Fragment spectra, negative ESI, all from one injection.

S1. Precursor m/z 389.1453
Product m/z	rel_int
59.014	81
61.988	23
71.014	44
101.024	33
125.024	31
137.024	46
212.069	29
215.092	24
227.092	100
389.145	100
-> Composition C17H25O10-; not identified further. Confidence 1.00. CE 27.5.
Assigned peaks: m/z 59.014 C2H3O2- | m/z 71.014 C3H3O2- | m/z 101.024 C4H5O3- | m/z 125.024 C6H5O3- | m/z 137.024 C7H5O3- | m/z 212.069 C10H12O5-• | m/z 215.092 C10H15O5- loss of C7H10O5 | m/z 227.092 C11H15O5- loss of C6H10O5 | m/z 389.145 C17H25O10- precursor

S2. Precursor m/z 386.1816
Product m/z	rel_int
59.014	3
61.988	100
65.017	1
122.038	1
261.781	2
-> Composition C18H28NO8-; not identified further. Confidence 0.91. CE 27.5.

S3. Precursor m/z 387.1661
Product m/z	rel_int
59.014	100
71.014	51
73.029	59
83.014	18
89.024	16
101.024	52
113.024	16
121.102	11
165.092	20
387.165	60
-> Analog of 2-[1-hydroxy-1-(4-methoxyphenyl)propan-2-yl]oxy-6-(hydroxymethyl)oxane-3,4,5-triol (COc1ccc(C(O)C(C)OC2OC(CO)C(O)C(O)C2O)cc1); mass difference +44.0262, +C2H4O. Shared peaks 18, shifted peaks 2. That gives C18H28O9 ([M-H]-). The formula is firmer than the structure. CE 27.5.
Assigned peaks: m/z 59.014 C2H3O2- | m/z 71.014 C3H3O2- | m/z 73.029 C3H5O2- | m/z 83.014 C4H3O2- | m/z 89.024 C3H5O3- | m/z 101.024 C4H5O3- | m/z 113.024 C5H5O3- | m/z 387.165 C18H27O9- precursor

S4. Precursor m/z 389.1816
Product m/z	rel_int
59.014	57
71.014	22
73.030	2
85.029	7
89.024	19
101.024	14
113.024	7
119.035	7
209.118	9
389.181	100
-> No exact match. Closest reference: a known compound, CC1=C(COC2OC(CO)C(O)C(O)C2O)C(C(CO)C(=O)O)CC1 ([M-H]- 361.1504), shifted by +28.0313 (+C2H4). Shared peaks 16, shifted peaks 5. That gives C18H30O9 ([M-H]-). The formula is firmer than the structure. CE 27.5.
Assigned peaks: m/z 59.014 C2H3O2- | m/z 71.014 C3H3O2- | m/z 73.030 C3H5O2- | m/z 85.029 C4H5O2- | m/z 89.024 C3H5O3- | m/z 101.024 C4H5O3- | m/z 113.024 C5H5O3- | m/z 119.035 C4H7O4- | m/z 209.118 C12H17O3- loss of C6H12O6 | m/z 389.181 C18H29O9- precursor

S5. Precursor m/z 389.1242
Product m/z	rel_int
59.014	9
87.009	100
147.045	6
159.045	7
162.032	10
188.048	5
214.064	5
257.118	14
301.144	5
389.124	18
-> C20H21O8-; most likely C20H22O8 as [M-H]-. No structure assigned. Confidence 0.97. CE 27.5.
Assigned peaks: m/z 59.014 C2H3O2- | m/z 87.009 C3H3O3- | m/z 147.045 C9H7O2- | m/z 159.045 C10H7O2- | m/z 162.032 C9H6O3-• | m/z 257.118 C16H17O3- loss of C4H4O5 | m/z 389.124 C20H21O8- precursor

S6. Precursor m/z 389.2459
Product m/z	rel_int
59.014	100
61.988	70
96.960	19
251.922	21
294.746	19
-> Not annotated. CE 27.5.

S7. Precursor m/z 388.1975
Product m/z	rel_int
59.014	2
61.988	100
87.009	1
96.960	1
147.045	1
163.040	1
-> Tentative composition C18H30NO8-. Confidence 0.78. CE 27.5.

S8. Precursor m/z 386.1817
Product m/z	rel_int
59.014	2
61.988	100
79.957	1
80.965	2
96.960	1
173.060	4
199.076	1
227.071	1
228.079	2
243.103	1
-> No annotation. CE 27.5.

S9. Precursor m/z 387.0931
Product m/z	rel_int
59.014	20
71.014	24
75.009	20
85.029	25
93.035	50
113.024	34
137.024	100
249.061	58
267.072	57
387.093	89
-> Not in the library, but it fragments like 6-(3-benzoyloxy-2-hydroxypropoxy)-3,4,5-trihydroxyoxane-2-carboxylic acid (O=C(OCC(O)COC1OC(C(=O)O)C(O)C(O)C1O)c1ccccc1) offset by +15.9949 = +O. (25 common, 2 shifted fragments) Ion C16H19O11-, neutral C16H20O11. Suggests an extra oxygen (hydroxylated or oxidized form). Treat the relationship as a lead only. CE 27.5.
Assigned peaks: m/z 59.014 C2H3O2- | m/z 71.014 C3H3O2- | m/z 75.009 C2H3O3- | m/z 85.029 C4H5O2- | m/z 93.035 C6H5O- | m/z 113.024 C5H5O3- | m/z 137.024 C7H5O3- | m/z 249.061 C9H13O8- loss of C7H6O3 | m/z 387.093 C16H19O11- precursor

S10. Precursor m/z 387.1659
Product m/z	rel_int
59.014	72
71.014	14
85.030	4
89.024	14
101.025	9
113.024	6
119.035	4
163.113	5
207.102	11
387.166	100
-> C18H27O9-; most likely C18H28O9 as [M-H]-. No structure assigned. Confidence 0.99. CE 27.5.
Assigned peaks: m/z 59.014 C2H3O2- | m/z 71.014 C3H3O2- | m/z 85.030 C4H5O2- | m/z 89.024 C3H5O3- | m/z 101.025 C4H5O3- | m/z 113.024 C5H5O3- | m/z 119.035 C4H7O4- | m/z 163.113 C11H15O- | m/z 207.102 C12H15O3- loss of C6H12O6 | m/z 387.166 C18H27O9- precursor
Possible structures for C18H28O9 [M-H]- (probability): 0.30 12:4+3O fatty acyl hexoside, O=C(O)CC1CCC(=O)C1CC=CCCOC1OC(CO)C(O)C(O)C1O | 0.07 CC=CC(CC1C(=O)CCC1CC(=O)O)OC1OC(CO)C(O)C(O)C1O | 0.05 beta-Glucopyranosyl-11-hydroxyjasmonic acid, CC(C=CCC1C(=O)CCC1CC(=O)O)OC1OC(CO)C(O)C(O)C1O | 0.04 O=C(O)CC1CCC(=O)C1CC=CCCOC1C(CO)OC(O)C(O)C1O | 0.04 CCC=CCC1C(=O)CC(OC2OC(CO)C(O)C(O)C2O)C1CC(=O)O | 0.50 none of these

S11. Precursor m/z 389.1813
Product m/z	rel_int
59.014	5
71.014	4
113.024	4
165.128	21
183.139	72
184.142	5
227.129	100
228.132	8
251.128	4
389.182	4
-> C18H29O9-; most likely C18H30O9 as [M-H]-. No structure assigned. Confidence 0.99. CE 27.5.
Assigned peaks: m/z 59.014 C2H3O2- | m/z 165.128 C11H17O- | m/z 183.139 C11H19O2- | m/z 227.129 C12H19O4- loss of C6H10O5 | m/z 389.182 C18H29O9- precursor

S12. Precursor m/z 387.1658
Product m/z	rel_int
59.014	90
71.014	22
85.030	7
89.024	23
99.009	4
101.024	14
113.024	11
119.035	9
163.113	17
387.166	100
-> C18H27O9-; most likely C18H28O9 as [M-H]-. No structure assigned. Likely class: Fatty Acyls. Confidence 0.98. CE 27.5.
Assigned peaks: m/z 59.014 C2H3O2- | m/z 71.014 C3H3O2- | m/z 85.030 C4H5O2- | m/z 89.024 C3H5O3- | m/z 99.009 C4H3O3- | m/z 101.024 C4H5O3- | m/z 113.024 C5H5O3- | m/z 119.035 C4H7O4- | m/z 163.113 C11H15O- | m/z 387.166 C18H27O9- precursor
Possible structures for C18H28O9 [M-H]- (probability): 0.30 12:4+3O fatty acyl hexoside, O=C(O)CC1CCC(=O)C1CC=CCCOC1OC(CO)C(O)C(O)C1O | 0.07 CC=CC(CC1C(=O)CCC1CC(=O)O)OC1OC(CO)C(O)C(O)C1O | 0.05 beta-Glucopyranosyl-11-hydroxyjasmonic acid, CC(C=CCC1C(=O)CCC1CC(=O)O)OC1OC(CO)C(O)C(O)C1O | 0.04 O=C(O)CC1CCC(=O)C1CC=CCCOC1C(CO)OC(O)C(O)C1O | 0.04 CCC=CCC1C(=O)CC(OC2OC(CO)C(O)C(O)C2O)C1CC(=O)O | 0.50 none of these
